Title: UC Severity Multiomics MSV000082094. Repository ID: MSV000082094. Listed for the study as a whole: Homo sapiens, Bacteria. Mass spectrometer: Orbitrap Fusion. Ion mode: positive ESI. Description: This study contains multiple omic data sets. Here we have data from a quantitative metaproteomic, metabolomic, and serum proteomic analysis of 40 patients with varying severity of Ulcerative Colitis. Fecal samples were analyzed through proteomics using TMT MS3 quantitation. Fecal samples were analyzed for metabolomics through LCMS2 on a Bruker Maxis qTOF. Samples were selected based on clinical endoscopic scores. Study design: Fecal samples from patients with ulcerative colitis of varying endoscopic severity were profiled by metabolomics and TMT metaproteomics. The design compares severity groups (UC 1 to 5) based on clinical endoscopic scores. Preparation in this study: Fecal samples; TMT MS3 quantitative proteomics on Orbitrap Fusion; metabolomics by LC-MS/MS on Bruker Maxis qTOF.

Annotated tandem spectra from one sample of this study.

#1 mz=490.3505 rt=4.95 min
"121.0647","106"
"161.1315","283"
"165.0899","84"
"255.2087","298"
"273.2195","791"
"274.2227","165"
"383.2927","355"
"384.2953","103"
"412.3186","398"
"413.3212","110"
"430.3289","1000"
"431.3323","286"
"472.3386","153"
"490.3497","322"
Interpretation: C29H48NO5+; most likely C29H47NO5 as [M+H]+. No structure assigned.
Fragment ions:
  m/z 121.0647 C8H9O+
  m/z 161.1315 C12H17+
  m/z 165.0899 C10H13O2+
  m/z 255.2087 C19H27+
  m/z 273.2195 C19H29O+
  m/z 383.2927 C26H39O2+
  m/z 412.3186 C27H42NO2+
  m/z 430.3289 C27H44NO3+
  m/z 472.3386 C29H46NO4+
  m/z 490.3497 precursor
Chance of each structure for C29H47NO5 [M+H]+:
  CC(=O)OC1CC(CO)CNC12OC1CC3C4CCC5CC(O)CCC5(C)C4CCC3(C)C1C2C (in silico), p=15%
  CC(=O)OC1CCC2(C)C(CCC3C2CCC2(C)C3CC3OC4(NCC(CO)CC4O)C(C)C32)C1 (in silico), p=3%
  other, p=82%

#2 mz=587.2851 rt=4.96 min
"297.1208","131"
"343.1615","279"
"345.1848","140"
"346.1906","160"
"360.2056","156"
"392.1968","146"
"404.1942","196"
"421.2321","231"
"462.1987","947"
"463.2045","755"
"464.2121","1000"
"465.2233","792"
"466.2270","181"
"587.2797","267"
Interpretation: C33H39N4O6+; most likely C33H38N4O6 as [M+H]+. No structure assigned.
Fragment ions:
  m/z 297.1208 C17H17N2O3+
  m/z 345.1848 C24H25O2+
  m/z 346.1906 C22H24N3O+
  m/z 360.2056 C23H26N3O+
  m/z 404.1942 C24H26N3O3+
  m/z 462.1987 C26H28N3O5+
  m/z 464.2121 C26H30N3O5+
  m/z 587.2797 precursor
Chance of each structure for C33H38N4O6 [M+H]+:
  C=CC1=C(C)C(Cc2[nH]c(C=c3[nH]c(=CC4=NC(=O)C(C)C4=CC)c(C)c3CCC(=O)O)c(CCC(=O)O)c2C)NC1=O, p=30%
  other, p=70%

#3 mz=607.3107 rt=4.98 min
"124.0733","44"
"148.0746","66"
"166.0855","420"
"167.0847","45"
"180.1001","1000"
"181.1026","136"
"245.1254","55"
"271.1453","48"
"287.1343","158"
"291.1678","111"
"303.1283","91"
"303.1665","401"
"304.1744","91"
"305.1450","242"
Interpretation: C33H43N4O7+; most likely C33H42N4O7 as [M+H]+. No structure assigned.
Fragment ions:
  m/z 148.0746 C9H10NO+
  m/z 166.0855 C9H12NO2+
  m/z 167.0847 C13H11+
  m/z 180.1001 C10H14NO2+
  m/z 245.1254 C14H17N2O2+
  m/z 271.1453 C21H19+
  m/z 287.1343 C11H19N4O5+
  m/z 291.1678 C16H23N2O3+
  m/z 303.1283 C11H19N4O6+
  m/z 304.1744 C14H26NO6+
  m/z 305.1450 C11H21N4O6+

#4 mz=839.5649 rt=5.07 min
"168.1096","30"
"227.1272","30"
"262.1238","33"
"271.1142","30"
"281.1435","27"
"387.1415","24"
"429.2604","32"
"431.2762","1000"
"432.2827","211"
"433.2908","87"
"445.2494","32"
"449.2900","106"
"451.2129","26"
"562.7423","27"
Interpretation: Ion formula C48H80NaO10+; adduct and structure open.
Fragment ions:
  m/z 449.2900 C26H41O6+

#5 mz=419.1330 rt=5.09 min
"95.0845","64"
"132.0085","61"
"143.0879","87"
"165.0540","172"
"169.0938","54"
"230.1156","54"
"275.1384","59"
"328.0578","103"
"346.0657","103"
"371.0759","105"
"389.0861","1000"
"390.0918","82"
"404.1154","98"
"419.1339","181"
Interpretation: C21H23O9+; most likely C21H22O9 as [M+H]+. No structure assigned.
Fragment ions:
  m/z 95.0845 C7H11+
  m/z 165.0540 C9H9O3+
  m/z 371.0759 C19H15O8+
  m/z 389.0861 C19H17O9+
  m/z 419.1339 precursor
Chance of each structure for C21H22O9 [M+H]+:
  Natsudaidain, COc1ccc(-c2oc3c(OC)c(OC)c(OC)c(OC)c3c(=O)c2O)cc1OC, p=11%
  Gardenin A, COc1cc(-c2cc(=O)c3c(O)c(OC)c(OC)c(OC)c3o2)cc(OC)c1OC, p=5%
  8-Hydroxy-3,5,7,3',4',5'-hexamethoxyflavone, COc1cc(-c2oc3c(O)c(OC)cc(OC)c3c(=O)c2OC)cc(OC)c1OC, p=3%
  other, p=81%

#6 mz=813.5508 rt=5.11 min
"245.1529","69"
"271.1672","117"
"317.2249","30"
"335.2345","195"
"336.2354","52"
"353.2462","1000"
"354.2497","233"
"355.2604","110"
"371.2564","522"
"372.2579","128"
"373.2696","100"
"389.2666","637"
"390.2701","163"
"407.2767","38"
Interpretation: Ion formula C48H77O10+; adduct and structure open.
Fragment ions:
  m/z 245.1529 C16H21O2+
  m/z 271.1672 C18H23O2+
  m/z 335.2345 C24H31O+
  m/z 353.2462 C24H33O2+
  m/z 355.2604 C24H35O2+
  m/z 371.2564 C24H35O3+
  m/z 373.2696 C24H37O3+
  m/z 389.2666 C24H37O4+

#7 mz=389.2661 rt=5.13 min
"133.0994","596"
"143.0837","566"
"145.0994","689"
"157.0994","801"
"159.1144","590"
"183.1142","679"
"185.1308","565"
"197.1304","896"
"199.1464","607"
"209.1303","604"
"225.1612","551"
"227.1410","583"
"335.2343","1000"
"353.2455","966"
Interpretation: Ion formula C24H37O4+; adduct and structure open. May be an in-source fragment. Possibly an in-source product of 6.
Fragment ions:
  m/z 133.0994 C10H13+
  m/z 143.0837 C11H11+
  m/z 145.0994 C11H13+
  m/z 157.0994 C12H13+
  m/z 185.1308 C14H17+
  m/z 197.1304 C15H17+
  m/z 199.1464 C15H19+
  m/z 209.1303 C16H17+
  m/z 225.1612 C17H21+
  m/z 227.1410 C16H19O+
  m/z 335.2343 C24H31O+
  m/z 353.2455 C24H33O2+

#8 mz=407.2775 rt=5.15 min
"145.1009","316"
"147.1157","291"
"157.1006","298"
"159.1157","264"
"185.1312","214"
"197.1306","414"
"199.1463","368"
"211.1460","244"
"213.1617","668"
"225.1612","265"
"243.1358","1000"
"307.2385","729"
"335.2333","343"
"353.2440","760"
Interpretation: Neutral formula C24H38O5 ([M+H]+); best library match 3-alpha-7-beta-12-keto, SMILES CC(CCC(=O)O)C1CCC2C3C(O)CC4CC(O)CCC4(C)C3CC(=O)C12C.
Fragment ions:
  m/z 145.1009 C11H13+
  m/z 147.1157 C11H15+
  m/z 157.1006 C12H13+
  m/z 159.1157 C12H15+
  m/z 185.1312 C14H17+
  m/z 197.1306 C15H17+
  m/z 199.1463 C15H19+
  m/z 211.1460 C16H19+
  m/z 213.1617 C16H21+
  m/z 307.2385 C23H31+
  m/z 335.2333 C24H31O+
  m/z 353.2440 C24H33O2+

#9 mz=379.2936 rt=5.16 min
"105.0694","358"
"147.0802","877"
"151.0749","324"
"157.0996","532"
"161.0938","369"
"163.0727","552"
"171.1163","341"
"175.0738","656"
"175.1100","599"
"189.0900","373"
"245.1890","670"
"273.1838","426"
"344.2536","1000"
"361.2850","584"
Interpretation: Best ion formula, uncertain: C22H39N2O3+.
Fragment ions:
  m/z 105.0694 C8H9+
  m/z 147.0802 C10H11O+
  m/z 151.0749 C9H11O2+
  m/z 157.0996 C12H13+
  m/z 171.1163 C13H15+
  m/z 175.0738 C11H11O2+
  m/z 175.1100 C12H15O+
  m/z 189.0900 C12H13O2+
  m/z 245.1890 C17H25O+
  m/z 344.2536 C22H34NO2+
  m/z 361.2850 C22H37N2O2+

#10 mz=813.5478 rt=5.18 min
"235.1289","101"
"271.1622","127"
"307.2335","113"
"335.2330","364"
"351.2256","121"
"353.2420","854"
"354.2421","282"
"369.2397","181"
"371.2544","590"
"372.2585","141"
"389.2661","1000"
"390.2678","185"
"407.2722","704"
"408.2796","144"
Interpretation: Ion formula C48H77O10+; adduct and structure open.
Fragment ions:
  m/z 335.2330 C24H31O+
  m/z 369.2397 C24H33O3+
  m/z 371.2544 C24H35O3+
  m/z 389.2661 C24H37O4+
  m/z 407.2722 C31H35+

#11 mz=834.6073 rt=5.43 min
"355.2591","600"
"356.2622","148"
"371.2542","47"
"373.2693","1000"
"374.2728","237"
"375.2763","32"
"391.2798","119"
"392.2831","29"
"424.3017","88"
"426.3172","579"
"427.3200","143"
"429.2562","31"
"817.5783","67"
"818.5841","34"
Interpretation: Ion formula C48H84NO10+; adduct and structure open.
Fragment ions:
  m/z 355.2591 C24H35O2+
  m/z 371.2542 C24H35O3+
  m/z 373.2693 C24H37O3+
  m/z 391.2798 C24H39O4+
  m/z 424.3017 C24H42NO5+
  m/z 426.3172 C24H44NO5+
  m/z 817.5783 C48H81O10+

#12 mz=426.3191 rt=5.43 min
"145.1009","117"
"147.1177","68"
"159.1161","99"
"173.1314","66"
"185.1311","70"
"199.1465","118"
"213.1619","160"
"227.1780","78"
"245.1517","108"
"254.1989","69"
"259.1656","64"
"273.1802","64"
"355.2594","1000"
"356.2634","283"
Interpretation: cholic acid, CC(CCC(=O)O)C1CCC2C3C(O)CC4CC(O)CCC4(C)C3CC(O)C12C or a close isomer (C24H40O5, [M+NH4]+).
Fragment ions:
  m/z 145.1009 C11H13+
  m/z 159.1161 C12H15+
  m/z 173.1314 C13H17+
  m/z 185.1311 C14H17+
  m/z 199.1465 C15H19+
  m/z 213.1619 C16H21+
  m/z 227.1780 C17H23+
  m/z 355.2594 C24H35O2+
Chance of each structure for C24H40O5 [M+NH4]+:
  cholic acid, CC(CCC(=O)O)C1CCC2C3C(O)CC4CC(O)CCC4(C)C3CC(O)C12C, p=25%
  Muricholic acid, CC(CCC(=O)O)C1CCC2C3C(O)C(O)C4CC(O)CCC4(C)C3CCC12C, p=10%
  CC(CCC(=O)O)C1C(O)CC2C3C(O)CC4CCCCC4(C)C3CC(O)C21C, p=7%
  CC(CCC(=O)O)C1CC(O)C2C3CCC4CC(O)CCC4(C)C3C(O)CC12C, p=5%
  1,3,12-Trihydroxycholan-24-oic acid, CC(CCC(=O)O)C1CCC2C3CCC4CC(O)CC(O)C4(C)C3CC(O)C12C, p=4%
  other, p=49%

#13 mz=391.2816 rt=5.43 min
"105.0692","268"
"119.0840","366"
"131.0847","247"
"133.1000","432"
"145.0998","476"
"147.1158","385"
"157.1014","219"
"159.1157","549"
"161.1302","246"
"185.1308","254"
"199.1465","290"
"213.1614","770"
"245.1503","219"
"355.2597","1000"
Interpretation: Level 2: cholic acid | C24H40O5 | [M+H-H2O]+ | CC(CCC(=O)O)C1CCC2C3C(O)CC4CC(O)CCC4(C)C3CC(O)C12C Regioisomers cannot be ruled out by MS2.
Fragment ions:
  m/z 105.0692 C8H9+
  m/z 119.0840 C9H11+
  m/z 131.0847 C10H11+
  m/z 133.1000 C10H13+
  m/z 145.0998 C11H13+
  m/z 147.1158 C11H15+
  m/z 157.1014 C12H13+
  m/z 159.1157 C12H15+
  m/z 161.1302 C12H17+
  m/z 185.1308 C14H17+
  m/z 199.1465 C15H19+
  m/z 213.1614 C16H21+
  m/z 245.1503 C16H21O2+
  m/z 355.2597 C24H35O2+

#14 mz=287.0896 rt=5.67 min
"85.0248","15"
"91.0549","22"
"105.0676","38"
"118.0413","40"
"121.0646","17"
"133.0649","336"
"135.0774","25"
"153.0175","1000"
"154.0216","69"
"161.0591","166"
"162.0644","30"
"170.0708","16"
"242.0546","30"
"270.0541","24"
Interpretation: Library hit: isosakuranetin; C16H14O5; [M+H]+; COc1ccc(C2CC(=O)c3c(O)cc(O)cc3O2)cc1.
Fragment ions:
  m/z 121.0646 C8H9O+
  m/z 133.0649 C9H9O+
  m/z 153.0175 C7H5O4+
  m/z 161.0591 C10H9O2+

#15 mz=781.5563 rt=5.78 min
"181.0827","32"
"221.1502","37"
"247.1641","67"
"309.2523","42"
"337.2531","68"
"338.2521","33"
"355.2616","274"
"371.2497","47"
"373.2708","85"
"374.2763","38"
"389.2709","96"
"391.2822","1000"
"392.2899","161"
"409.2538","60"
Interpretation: Ion formula C48H77O8+; adduct and structure open.
Fragment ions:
  m/z 337.2531 C24H33O+
  m/z 355.2616 C24H35O2+
  m/z 373.2708 C24H37O3+
  m/z 391.2822 C24H39O4+

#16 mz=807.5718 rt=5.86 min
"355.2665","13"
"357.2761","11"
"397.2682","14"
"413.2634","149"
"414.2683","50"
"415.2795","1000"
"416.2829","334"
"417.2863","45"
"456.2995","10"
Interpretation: Ion formula C48H80NaO8+; adduct and structure open.

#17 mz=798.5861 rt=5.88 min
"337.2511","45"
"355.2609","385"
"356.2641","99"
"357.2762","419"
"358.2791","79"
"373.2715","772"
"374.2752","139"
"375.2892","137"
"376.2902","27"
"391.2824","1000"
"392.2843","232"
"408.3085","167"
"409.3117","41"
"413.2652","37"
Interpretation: Ion formula C48H80NO8+; adduct and structure open. Another ion of the same compound would help confirm this.
Fragment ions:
  m/z 337.2511 C24H33O+
  m/z 355.2609 C24H35O2+
  m/z 357.2762 C24H37O2+
  m/z 373.2715 C24H37O3+
  m/z 375.2892 C24H39O3+
  m/z 391.2824 C24H39O4+
  m/z 408.3085 C24H42NO4+

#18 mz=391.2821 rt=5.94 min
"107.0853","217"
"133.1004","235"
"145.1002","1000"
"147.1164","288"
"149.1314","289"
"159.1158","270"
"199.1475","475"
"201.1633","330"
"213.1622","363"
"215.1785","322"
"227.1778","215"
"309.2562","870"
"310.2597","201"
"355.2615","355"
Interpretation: Neutral formula C24H38O4 ([M+H]+); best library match 12-Ketolithocholic acid, SMILES CC(CCC(=O)O)C1CCC2C3CCC4CC(O)CCC4(C)C3CC(=O)C12C. May be an in-source fragment of 17.
Fragment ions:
  m/z 107.0853 C8H11+
  m/z 133.1004 C10H13+
  m/z 145.1002 C11H13+
  m/z 147.1164 C11H15+
  m/z 149.1314 C11H17+
  m/z 159.1158 C12H15+
  m/z 199.1475 C15H19+
  m/z 201.1633 C15H21+
  m/z 213.1622 C16H21+
  m/z 215.1785 C16H23+
  m/z 227.1778 C17H23+
  m/z 309.2562 C23H33+
  m/z 355.2615 C24H35O2+

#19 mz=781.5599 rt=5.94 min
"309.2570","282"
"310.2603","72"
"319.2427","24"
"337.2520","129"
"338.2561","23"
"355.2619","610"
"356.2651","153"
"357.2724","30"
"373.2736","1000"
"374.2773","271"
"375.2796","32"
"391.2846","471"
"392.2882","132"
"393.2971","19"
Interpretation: Ion formula C48H77O8+; adduct and structure open.
Fragment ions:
  m/z 309.2570 C23H33+
  m/z 337.2520 C24H33O+
  m/z 355.2619 C24H35O2+
  m/z 373.2736 C24H37O3+
  m/z 391.2846 C24H39O4+

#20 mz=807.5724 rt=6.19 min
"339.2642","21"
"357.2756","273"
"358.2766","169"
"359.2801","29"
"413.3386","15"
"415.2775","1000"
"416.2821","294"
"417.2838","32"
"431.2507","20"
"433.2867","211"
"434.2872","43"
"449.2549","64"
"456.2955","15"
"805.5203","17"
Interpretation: Ion formula C48H80NaO8+; adduct and structure open.
Fragment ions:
  m/z 415.2775 C24H40NaO4+

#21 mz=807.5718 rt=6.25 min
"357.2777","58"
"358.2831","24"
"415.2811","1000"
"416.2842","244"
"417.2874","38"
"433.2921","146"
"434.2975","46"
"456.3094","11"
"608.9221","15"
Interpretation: Ion formula C48H80NaO8+; adduct and structure open.
Fragment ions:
  m/z 357.2777 C24H37O2+

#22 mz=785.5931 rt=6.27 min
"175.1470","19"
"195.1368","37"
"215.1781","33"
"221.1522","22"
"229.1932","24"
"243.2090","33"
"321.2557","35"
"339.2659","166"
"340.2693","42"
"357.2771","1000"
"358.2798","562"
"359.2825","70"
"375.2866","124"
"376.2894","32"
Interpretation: Ion formula C48H81O8+; adduct and structure open.
Fragment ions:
  m/z 339.2659 C24H35O+
  m/z 357.2771 C24H37O2+
  m/z 375.2866 C24H39O3+

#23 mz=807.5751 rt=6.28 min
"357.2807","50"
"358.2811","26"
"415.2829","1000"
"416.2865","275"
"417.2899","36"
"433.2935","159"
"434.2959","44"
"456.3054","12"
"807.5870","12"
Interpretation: Ion formula C48H80NaO8+; adduct and structure open. Likely class: Steroids and steroid derivatives.

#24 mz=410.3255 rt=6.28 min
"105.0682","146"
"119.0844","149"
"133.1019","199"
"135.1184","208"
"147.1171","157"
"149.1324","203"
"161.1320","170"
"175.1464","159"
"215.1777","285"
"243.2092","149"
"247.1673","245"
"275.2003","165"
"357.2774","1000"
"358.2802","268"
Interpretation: Ion formula C24H44NO4+; adduct and structure open.
Fragment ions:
  m/z 105.0682 C8H9+
  m/z 119.0844 C9H11+
  m/z 147.1171 C11H15+
  m/z 149.1324 C11H17+
  m/z 161.1320 C12H17+
  m/z 175.1464 C13H19+
  m/z 215.1777 C16H23+
  m/z 357.2774 C24H37O2+

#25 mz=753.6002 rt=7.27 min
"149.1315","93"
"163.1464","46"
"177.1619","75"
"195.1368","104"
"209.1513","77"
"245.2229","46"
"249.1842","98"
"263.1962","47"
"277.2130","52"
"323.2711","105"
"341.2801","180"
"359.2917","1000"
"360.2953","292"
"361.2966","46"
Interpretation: Ion formula C48H81O6+; adduct and structure open.
Fragment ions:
  m/z 149.1315 C11H17+
  m/z 163.1464 C12H19+
  m/z 177.1619 C13H21+
  m/z 195.1368 C12H19O2+
  m/z 209.1513 C13H21O2+
  m/z 245.2229 C18H29+
  m/z 249.1842 C16H25O2+
  m/z 277.2130 C18H29O2+
  m/z 323.2711 C24H35+
  m/z 341.2801 C24H37O+
  m/z 359.2917 C24H39O2+

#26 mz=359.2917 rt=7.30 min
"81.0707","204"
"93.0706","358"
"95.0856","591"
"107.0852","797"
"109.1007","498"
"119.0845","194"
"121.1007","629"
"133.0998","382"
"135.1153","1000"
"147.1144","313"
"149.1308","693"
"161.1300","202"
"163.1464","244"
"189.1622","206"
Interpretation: Ion formula C24H39O2+; adduct and structure open.
Fragment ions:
  m/z 81.0707 C6H9+
  m/z 93.0706 C7H9+
  m/z 95.0856 C7H11+
  m/z 107.0852 C8H11+
  m/z 109.1007 C8H13+
  m/z 119.0845 C9H11+
  m/z 121.1007 C9H13+
  m/z 133.0998 C10H13+
  m/z 135.1153 C10H15+
  m/z 149.1308 C11H17+
  m/z 163.1464 C12H19+
  m/z 189.1622 C14H21+

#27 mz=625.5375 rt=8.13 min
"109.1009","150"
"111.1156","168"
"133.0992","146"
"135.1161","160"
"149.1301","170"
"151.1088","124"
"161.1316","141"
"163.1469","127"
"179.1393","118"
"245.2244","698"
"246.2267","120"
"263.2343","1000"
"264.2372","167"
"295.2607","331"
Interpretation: Ion formula C38H73O6+; adduct and structure open.
Fragment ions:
  m/z 109.1009 C8H13+
  m/z 111.1156 C8H15+
  m/z 133.0992 C10H13+
  m/z 135.1161 C10H15+
  m/z 161.1316 C12H17+
  m/z 163.1469 C12H19+
  m/z 245.2244 C18H29+
  m/z 263.2343 C18H31O+
  m/z 295.2607 C19H35O2+

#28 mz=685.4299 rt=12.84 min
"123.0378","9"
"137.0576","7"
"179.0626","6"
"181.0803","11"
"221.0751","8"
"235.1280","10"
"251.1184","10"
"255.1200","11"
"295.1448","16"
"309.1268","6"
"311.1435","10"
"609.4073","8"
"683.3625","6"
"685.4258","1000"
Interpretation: Ion formula C42H63NaO4P+; adduct and structure open. Another ion of the same compound would help confirm this.
Fragment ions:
  m/z 309.1268 C23H17O+
  m/z 311.1435 C23H19O+
  m/z 609.4073 C38H58O4P+
  m/z 685.4258 precursor
